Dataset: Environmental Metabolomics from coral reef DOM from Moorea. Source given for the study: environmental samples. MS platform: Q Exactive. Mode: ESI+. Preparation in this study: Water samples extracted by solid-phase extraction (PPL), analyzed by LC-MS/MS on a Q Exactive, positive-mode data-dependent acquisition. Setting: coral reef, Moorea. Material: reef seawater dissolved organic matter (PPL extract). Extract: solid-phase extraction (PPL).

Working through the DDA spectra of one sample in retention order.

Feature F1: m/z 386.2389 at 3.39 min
(386.244, 3)
(341.182, 16) "C14H29O9+ (C2H7N lost)"
(323.170, 3)
(235.118, 3)
(232.929, 3)
(207.123, 3)
(201.114, 2)
(195.123, 2)
(177.113, 3)
(175.097, 10) "C8H15O4+"
(163.097, 2)
(161.045, 11) "C6H9O5+"
(147.065, 7) "C6H11O4+"
(133.086, 24)
(131.071, 17) "C6H11O3+"
(121.086, 2)
(113.060, 12) "C6H9O2+"
(103.039, 38) "C4H7O3+"
(99.044, 13) "C5H7O2+"
(89.060, 34) "C4H9O2+"
(87.044, 100) "C4H7O2+"
(83.049, 2)
What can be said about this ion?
Ion C16H36NO9+, likely [M+NH4]+ of C16H32O9; structure open.
Structure candidates for C16H32O9 [M+NH4]+, most likely first: CCOC(=O)COCCOCCOCCOCCOCCOCCO, p=0.11; OCCOCCOCCOC=COCCOCCOCCOCCO (in silico), p=0.03; something else, p=0.86

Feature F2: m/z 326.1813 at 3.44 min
(291.144, 6) "C13H23O7+ (H2O + NH3 lost)"
(263.150, 26) "C12H23O6+ (CH5NO2 lost)"
(235.119, 6)
(179.057, 6)
(175.097, 26) "C8H15O4+ (C5H13NO4 lost)"
(147.066, 11) "C6H11O4+ (C7H17NO4 lost)"
(133.086, 11)
(131.070, 10) "C6H11O3+ (C7H17NO5 lost)"
(127.077, 6)
(117.055, 38) "C5H9O3+"
(115.039, 24) "C5H7O3+"
(113.059, 20) "C6H9O2+"
(103.039, 39) "C4H7O3+"
(99.044, 58) "C5H7O2+"
(89.060, 30) "C4H9O2+"
(87.044, 100) "C4H7O2+"
What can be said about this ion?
Ion C13H28NO8+, likely [M+NH4]+ of C13H24O8; structure open.

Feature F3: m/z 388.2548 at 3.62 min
(371.228, 27) "C16H35O9+ (NH3 lost)"
(327.201, 3)
(283.175, 4)
(239.149, 2)
(221.139, 3)
(177.112, 22)
(133.086, 72)
(131.071, 4)
(99.044, 6) "C5H7O2+"
(89.060, 100) "C4H9O2+ (piece *CCOCCO)"
(87.044, 12) "C4H7O2+"
What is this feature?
C16H34O9, seen as [M+NH4]+; assigned to Octaethylene glycol, OCCOCCOCCOCCOCCOCCOCCOCCO. Class: Organooxygen compounds.
Structure candidates for C16H34O9 [M+NH4]+, most likely first: Octaethylene glycol, OCCOCCOCCOCCOCCOCCOCCOCCO, p=0.90; something else, p=0.10

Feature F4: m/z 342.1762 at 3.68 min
(325.150, 16) "C13H25O9+ (NH3 lost)"
(297.154, 13) "C12H25O8+ (CH3NO lost)"
(283.175, 3)
(279.143, 4)
(267.144, 2)
(239.149, 34) "C10H23O6+ (C3H5NO3 lost)"
(235.118, 3)
(219.087, 8)
(207.123, 4)
(205.107, 3)
(195.123, 7) "C8H19O5+ (C5H9NO4 lost)"
(191.092, 7) "C8H15O5+ (C5H13NO4 lost)"
(177.112, 10)
(175.060, 20) "C7H11O5+ (C6H17NO4 lost)"
(163.097, 5) "C7H15O4+ (C6H13NO5 lost)"
(151.097, 4)
(147.065, 9) "C6H11O4+ (C7H17NO5 lost)"
(133.086, 48)
(131.070, 6) "C6H11O3+"
(121.086, 3)
(117.055, 3)
(115.075, 8) "C6H11O2+"
(103.075, 3)
(103.039, 100) "C4H7O3+"
(89.060, 58) "C4H9O2+"
(87.044, 20) "C4H7O2+"
Best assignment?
Ion C13H28NO9+, likely [M+NH4]+ of C13H24O9; structure open.

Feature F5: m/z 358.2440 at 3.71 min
(341.217, 3)
(283.175, 3)
(239.149, 17) "C10H23O6+ (C5H13NO2 lost)"
(221.139, 8)
(177.112, 10)
(133.086, 100)
(131.070, 4) "C6H11O3+"
(89.060, 79) "C4H9O2+"
(87.044, 9) "C4H7O2+"
What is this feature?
Ion C15H36NO8+, likely [M+NH4]+ of C15H32O8; structure open. Class: Organooxygen compounds.
Structure candidates for C15H32O8 [M+NH4]+, most likely first: COCCOCCOCCOCCOCCOCCOCCO, p=0.30; OCCCOCCOCCOCCOCCOCCOCCO, p=0.19; CC(O)COCCOCCOCCOCCOCCOCCO, p=0.17; CC(CO)OCCOCCOCCOCCOCCOCCO (in silico), p=0.03; something else, p=0.31

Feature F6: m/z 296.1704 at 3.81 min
(279.143, 7) "C12H23O7+ (NH3 lost)"
(221.138, 2)
(209.103, 2)
(191.092, 8) "C8H15O5+ (C4H11NO2 lost)"
(173.081, 24)
(163.097, 23) "C7H15O4+ (C5H11NO3 lost)"
(133.086, 5)
(127.076, 3)
(115.076, 100) "C6H11O2+ (C6H15NO5 lost)"
(103.076, 9) "C5H11O2+ (C7H15NO5 lost)"
(103.039, 15) "C4H7O3+ (C8H19NO4 lost)"
(89.060, 8) "C4H9O2+"
(87.044, 26) "C4H7O2+"
(77.060, 3)
What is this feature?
Ion C12H26NO7+, likely [M+NH4]+ of C12H22O7; structure open.
Structure candidates for C12H22O7 [M+NH4]+, most likely first: 1,4,7,10,13,16-hexaoxacyclooctadecan-2-one, O=C1COCCOCCOCCOCCOCCO1, p=0.27; something else, p=0.73

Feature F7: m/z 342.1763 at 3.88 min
(325.151, 4)
(311.207, 5)
(279.143, 3)
(267.145, 4) "C11H23O7+ (C2H5NO2 lost)"
(219.123, 7) "C10H19O5+ (C3H9NO4 lost)"
(177.112, 3)
(175.097, 7) "C8H15O4+ (C5H13NO5 lost)"
(163.097, 3)
(161.081, 4)
(151.097, 4)
(147.066, 4)
(133.086, 10)
(131.071, 4) "C6H11O3+"
(131.034, 6) "C5H7O4+"
(127.075, 8) "C7H11O2+"
(117.055, 100) "C5H9O3+"
(115.076, 8) "C6H11O2+"
(103.076, 9) "C5H11O2+"
(103.039, 35) "C4H7O3+"
(99.044, 11) "C5H7O2+"
(89.060, 19) "C4H9O2+"
(87.044, 18) "C4H7O2+"
What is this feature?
Ion C13H28NO9+, likely [M+NH4]+ of C13H24O9; structure open.

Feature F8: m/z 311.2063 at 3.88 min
(311.209, 16) "C14H31O7+ precursor"
(293.195, 4)
(195.123, 19) "C8H19O5+ (C6H12O2 lost)"
(177.112, 20)
(151.097, 3)
(133.086, 32)
(117.091, 4)
(107.070, 4) "C4H11O3+"
(99.081, 44) "C6H11O+"
(89.060, 100) "C4H9O2+"
(87.044, 7) "C4H7O2+"
(83.049, 4)
(81.070, 10) "C6H9+"
Annotation?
Ion C14H31O7+, likely [M+H]+ of C14H30O7; structure open. Class: Organooxygen compounds.
Structure candidates for C14H30O7 [M+H]+, most likely first: CCC(CO)(CO)COCCOCCOCCOCCO, p=0.49; something else, p=0.51

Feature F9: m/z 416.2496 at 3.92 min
(381.213, 2)
(205.108, 3)
(195.123, 2)
(161.081, 6) "C7H13O4+"
(133.086, 6)
(117.055, 13) "C5H9O3+"
(99.044, 100) "C5H7O2+"
(89.060, 11) "C4H9O2+"
What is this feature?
Ion C17H38NO10+, likely [M+NH4]+ of C17H34O10; structure open. Class: Carboxylic acids and derivatives.
Structure candidates for C17H34O10 [M+NH4]+, most likely first: O=C(O)CCOCCOCCOCCOCCOCCOCCOCCO, p=0.26; O=C(CCOCCOCCOCCOCCOCCOCCO)OCCO (in silico), p=0.05; O=C(CCOCCOCCOCCOCCO)OCCOCCOCCO (in silico), p=0.03; something else, p=0.66

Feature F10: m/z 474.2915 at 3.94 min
(474.296, 18) "C20H44NO11+ precursor"
(452.358, 2)
(429.233, 29) "C18H37O11+ (C2H7N lost)"
(383.227, 3)
(355.039, 2)
(323.169, 3)
(235.118, 5) "C10H19O6+"
(228.746, 2)
(222.885, 3)
(219.124, 2)
(207.123, 3)
(205.072, 3)
(201.239, 2)
(191.092, 9) "C8H15O5+"
(177.112, 18)
(175.097, 9) "C8H15O4+"
(163.097, 5) "C7H15O4+"
(161.045, 9) "C6H9O5+"
(147.065, 15) "C6H11O4+"
(133.086, 64)
(131.071, 10) "C6H11O3+"
(131.034, 2)
(121.086, 2)
(103.039, 100) "C4H7O3+"
(99.044, 18) "C5H7O2+"
(89.060, 63) "C4H9O2+"
(87.044, 38) "C4H7O2+"
Which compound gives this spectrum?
Ion C20H44NO11+, likely [M+NH4]+ of C20H40O11; structure open.
Structure candidates for C20H40O11 [M+NH4]+, most likely first: CCOC(=O)COCCOCCOCCOCCOCCOCCOCCOCCO (in silico), p=0.19; something else, p=0.81

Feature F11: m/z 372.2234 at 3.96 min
(355.197, 8) "C15H31O9+ (NH3 lost)"
(327.201, 39) "C14H31O8+ (CH3NO lost)"
(283.175, 4) "C12H27O7+ (C3H7NO2 lost)"
(239.149, 4) "C10H23O6+ (C5H11NO3 lost)"
(221.139, 3)
(205.107, 5)
(177.112, 22)
(133.086, 78)
(117.055, 2)
(89.060, 100) "C4H9O2+"
(87.044, 3)
What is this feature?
Ion C15H34NO9+, likely [M+NH4]+ of C15H30O9; structure open. Class: Carboxylic acids and derivatives.
Structure candidates for C15H30O9 [M+NH4]+, most likely first: O=C(O)CCOCCOCCOCCOCCOCCOCCO, p=0.43; COC(=O)COCCOCCOCCOCCOCCOCCO, p=0.09; something else, p=0.48

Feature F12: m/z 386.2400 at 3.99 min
(386.245, 5)
(355.196, 4) "C15H31O9+ (CH5N lost)"
(351.166, 51)
(341.181, 11) "C14H29O9+ (C2H7N lost)"
(327.201, 15) "C14H31O8+ (C2H5NO lost)"
(323.172, 3)
(283.175, 35) "C12H27O7+ (C4H9NO2 lost)"
(263.113, 3)
(239.149, 9) "C10H23O6+ (C6H13NO3 lost)"
(235.118, 6)
(219.087, 13)
(207.123, 5) "C9H19O5+ (C7H17NO4 lost)"
(205.108, 7) "C9H17O5+ (C7H19NO4 lost)"
(195.123, 5) "C8H19O5+ (C8H17NO4 lost)"
(191.091, 12) "C8H15O5+ (C8H21NO4 lost)"
(177.113, 18)
(175.097, 5) "C8H15O4+"
(175.060, 12) "C7H11O5+"
(163.097, 4) "C7H15O4+"
(161.081, 6) "C7H13O4+"
(151.097, 3)
(147.065, 22) "C6H11O4+"
(133.086, 71)
(131.070, 9) "C6H11O3+"
(121.086, 4) "C5H13O3+"
(117.055, 7) "C5H9O3+"
(115.076, 12) "C6H11O2+"
(107.070, 3)
(103.075, 5) "C5H11O2+"
(103.039, 100) "C4H7O3+"
(99.044, 7) "C5H7O2+"
(89.060, 85) "C4H9O2+"
(87.044, 30) "C4H7O2+"
What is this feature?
Ion C16H36NO9+, likely [M+NH4]+ of C16H32O9; structure open.

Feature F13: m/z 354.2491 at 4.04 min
(354.250, 18) "C16H36NO7+ precursor"
(309.190, 2)
(247.155, 2)
(239.149, 2)
(231.123, 2)
(195.122, 3)
(177.113, 2)
(169.050, 3)
(159.102, 9) "C8H15O3+ (C8H21NO4 lost)"
(143.070, 2)
(133.086, 11)
(115.076, 100) "C6H11O2+"
(99.044, 7) "C5H7O2+"
(89.060, 11) "C4H9O2+"
(87.044, 4)
Which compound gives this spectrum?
Ion C16H36NO7+, likely [M+NH4]+ of C16H32O7; structure open.
Structure candidates for C16H32O7 [M+NH4]+, most likely first: CCCC(=O)OCCOCCOCCOCCOCCOCC, p=0.08; C=COCCOCCOCCOCCOCCOCCOCC, p=0.03; something else, p=0.89

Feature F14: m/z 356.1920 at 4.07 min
(339.165, 2)
(233.102, 7)
(205.107, 7) "C9H17O5+ (C5H13NO4 lost)"
(189.076, 17) "C8H13O5+ (C6H17NO4 lost)"
(179.092, 2)
(161.081, 5) "C7H13O4+ (C7H17NO5 lost)"
(151.097, 6) "C6H15O4+"
(145.050, 5) "C6H9O4+"
(133.086, 8)
(127.076, 2)
(117.055, 7) "C5H9O3+"
(99.044, 100) "C5H7O2+"
(89.060, 12) "C4H9O2+"
(87.044, 4)
Which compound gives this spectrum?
Ion C14H30NO9+, likely [M+NH4]+ of C14H26O9; structure open.
Structure candidates for C14H26O9 [M+NH4]+, most likely first: O=C(O)CCOCCOCCOCCOCCOCCC(=O)O, p=0.46; something else, p=0.54

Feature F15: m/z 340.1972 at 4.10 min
(305.160, 8) "C14H25O7+ (H2O + NH3 lost)"
(217.107, 6)
(191.092, 6) "C8H15O5+ (C6H15NO3 lost)"
(177.112, 10)
(173.081, 100) "C8H13O4+ (C6H17NO4 lost)"
(163.097, 7) "C7H15O4+ (C7H15NO4 lost)"
(147.066, 4)
(133.086, 18)
(115.076, 73) "C6H11O2+"
(103.039, 37) "C4H7O3+"
(101.060, 12) "C5H9O2+"
(101.024, 35) "C4H5O3+"
(100.047, 8)
(99.044, 17) "C5H7O2+"
(89.060, 47) "C4H9O2+"
(87.044, 12) "C4H7O2+"
Identity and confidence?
Ion C14H30NO8+, likely [M+NH4]+ of C14H26O8; structure open.

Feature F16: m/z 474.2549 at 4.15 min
(263.113, 2)
(219.087, 3)
(205.108, 3)
(177.112, 3)
(175.061, 4)
(161.081, 6) "C7H13O4+"
(147.065, 3)
(133.086, 12)
(131.070, 2)
(131.034, 8) "C5H7O4+"
(117.055, 19) "C5H9O3+"
(113.023, 10) "C5H5O3+"
(103.039, 20) "C4H7O3+"
(99.044, 100) "C5H7O2+"
(89.060, 17) "C4H9O2+"
(87.044, 7) "C4H7O2+"
What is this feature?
Ion C19H40NO12+, likely [M+NH4]+ of C19H36O12; structure open.

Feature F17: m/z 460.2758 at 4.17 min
(425.238, 2)
(205.107, 2)
(161.081, 7) "C7H13O4+"
(133.086, 7)
(117.055, 14) "C5H9O3+"
(99.044, 100) "C5H7O2+"
(89.060, 12) "C4H9O2+"
Which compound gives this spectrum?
Ion C19H42NO11+, likely [M+NH4]+ of C19H38O11; structure open.
Structure candidates for C19H38O11 [M+NH4]+, most likely first: O=C(O)CCOCCOCCOCCOCCOCCOCCOCCOCCO, p=0.20; O=C(CCOCCOCCOCCOCCO)OCCOCCOCCOCCO (in silico), p=0.15; something else, p=0.65

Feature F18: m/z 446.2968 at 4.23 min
(363.204, 4)
(327.204, 5)
(177.112, 20)
(175.098, 5) "C8H15O4+"
(150.072, 4)
(145.833, 3)
(133.086, 63)
(131.071, 7) "C6H11O3+"
(127.075, 5) "C7H11O2+"
(103.075, 3)
(103.039, 6) "C4H7O3+"
(99.044, 14) "C5H7O2+"
(89.060, 100) "C4H9O2+"
(87.044, 36) "C4H7O2+"
(85.065, 3)
What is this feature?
Ion C19H44NO10+, likely [M+NH4]+ of C19H40O10; structure open.
Structure candidates for C19H40O10 [M+NH4]+, most likely first: CC(O)COCCOCCOCCOCCOCCOCCOCCOCCO, p=0.27; CC(CO)OCCOCCOCCOCCOCCOCCOCCOCCO (in silico), p=0.09; nonaethylene glycol monomethyl ether, COCCOCCOCCOCCOCCOCCOCCOCCOCCO, p=0.07; OCCCOCCOCCOCCOCCOCCOCCOCCOCCO (in silico), p=0.04; something else, p=0.53
